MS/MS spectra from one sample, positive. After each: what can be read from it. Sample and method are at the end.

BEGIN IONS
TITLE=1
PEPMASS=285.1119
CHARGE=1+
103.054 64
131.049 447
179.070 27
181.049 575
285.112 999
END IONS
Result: Level 3: related to the [M+H]+ ion of Pinocembrin, O=C1CC(c2ccccc2)Oc2cc(O)cc(O)c21, with +C2H4 (+28.0313 Da). So [M+H]+ of C17H16O4. RT = 389 s.
Peak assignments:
  103.054: C8H7+ (C9H10O4 lost)
  131.049: C9H7O+ (C8H10O3 lost)
  179.070: C10H11O3+ (C7H6O lost)
  181.049: C9H9O4+ (C8H8 lost)
  285.112: precursor

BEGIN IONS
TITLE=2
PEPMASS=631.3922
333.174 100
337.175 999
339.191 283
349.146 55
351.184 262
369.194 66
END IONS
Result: No annotation. RT = 391 s

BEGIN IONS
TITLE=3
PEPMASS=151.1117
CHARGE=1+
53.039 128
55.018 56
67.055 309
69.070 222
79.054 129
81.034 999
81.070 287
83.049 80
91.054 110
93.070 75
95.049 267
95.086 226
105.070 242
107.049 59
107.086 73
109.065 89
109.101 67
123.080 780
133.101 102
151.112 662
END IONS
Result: The ion is C10H15O+. RT = 397 s.
Peak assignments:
  53.039: C4H5+ (C6H10O lost)
  55.018: C3H3O+ (C7H12 lost)
  67.055: C5H7+ (C5H8O lost)
  69.070: C5H9+ (C5H6O lost)
  79.054: C6H7+ (C4H8O lost)
  81.034: C5H5O+ (C5H10 lost)
  81.070: C6H9+ (C4H6O lost)
  83.049: C5H7O+ (C5H8 lost)
  91.054: C7H7+ (C3H8O lost)
  93.070: C7H9+ (C3H6O lost)
  95.049: C6H7O+ (C4H8 lost)
  95.086: C7H11+ (C3H4O lost)
  105.070: C8H9+ (C2H6O lost)
  107.049: C7H7O+ (C3H8 lost)
  107.086: C8H11+ (C2H4O lost)
  109.065: C7H9O+ (C3H6 lost)
  109.101: C8H13+ (C2H2O lost)
  123.080: C8H11O+ (C2H4 lost)
  133.101: C10H13+ (H2O lost)
  151.112: precursor

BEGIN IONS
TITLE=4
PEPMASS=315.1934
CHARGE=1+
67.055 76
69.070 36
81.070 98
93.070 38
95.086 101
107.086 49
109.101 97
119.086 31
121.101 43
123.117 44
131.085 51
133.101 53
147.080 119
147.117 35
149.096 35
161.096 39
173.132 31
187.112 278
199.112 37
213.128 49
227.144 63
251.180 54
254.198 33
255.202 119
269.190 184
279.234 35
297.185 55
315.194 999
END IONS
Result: The ion is C18H28NaO3+. This ion alone may not settle the call. RT = 399 s.
Peak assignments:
  67.055: C5H7+
  69.070: C5H9+
  81.070: C6H9+
  93.070: C7H9+
  95.086: C7H11+
  107.086: C8H11+
  109.101: C8H13+
  119.086: C9H11+ (C9H17NaO3 lost)
  123.117: C9H15+ (C9H13NaO3 lost)
  131.085: C10H11+ (C8H17NaO3 lost)
  133.101: C10H13+ (C8H15NaO3 lost)
  147.080: C10H11O+ (C8H17NaO2 lost)
  147.117: C11H15+ (C7H13NaO3 lost)
  149.096: C10H13O+ (C8H15NaO2 lost)
  161.096: C11H13O+ (C7H15NaO2 lost)
  173.132: C13H17+ (C5H11NaO3 lost)
  187.112: C13H15O+ (C5H13NaO2 lost)
  213.128: C15H17O+ (C3H11NaO2 lost)
  227.144: C16H19O+ (C2H9NaO2 lost)
  315.194: precursor

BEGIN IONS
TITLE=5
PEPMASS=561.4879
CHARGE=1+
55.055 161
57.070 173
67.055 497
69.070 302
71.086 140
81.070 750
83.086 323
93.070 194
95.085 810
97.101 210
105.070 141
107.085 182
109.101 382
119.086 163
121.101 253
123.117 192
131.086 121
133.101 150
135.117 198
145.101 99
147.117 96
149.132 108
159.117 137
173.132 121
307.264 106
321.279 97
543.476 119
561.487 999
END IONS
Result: The ion is C36H65O4+. RT = 402 s.
Peak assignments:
  55.055: C4H7+
  57.070: C4H9+
  67.055: C5H7+
  69.070: C5H9+
  71.086: C5H11+
  81.070: C6H9+
  83.086: C6H11+
  93.070: C7H9+
  95.085: C7H11+
  97.101: C7H13+
  105.070: C8H9+
  107.085: C8H11+
  109.101: C8H13+
  119.086: C9H11+
  123.117: C9H15+
  131.086: C10H11+
  133.101: C10H13+
  135.117: C10H15+
  145.101: C11H13+
  147.117: C11H15+
  149.132: C11H17+
  159.117: C12H15+
  173.132: C13H17+
  307.264: C20H35O2+
  321.279: C21H37O2+
  543.476: C36H63O3+ (H2O lost)
  561.487: precursor

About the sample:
Source given for the study: environmental samples
Instrument: Q Exactive
Study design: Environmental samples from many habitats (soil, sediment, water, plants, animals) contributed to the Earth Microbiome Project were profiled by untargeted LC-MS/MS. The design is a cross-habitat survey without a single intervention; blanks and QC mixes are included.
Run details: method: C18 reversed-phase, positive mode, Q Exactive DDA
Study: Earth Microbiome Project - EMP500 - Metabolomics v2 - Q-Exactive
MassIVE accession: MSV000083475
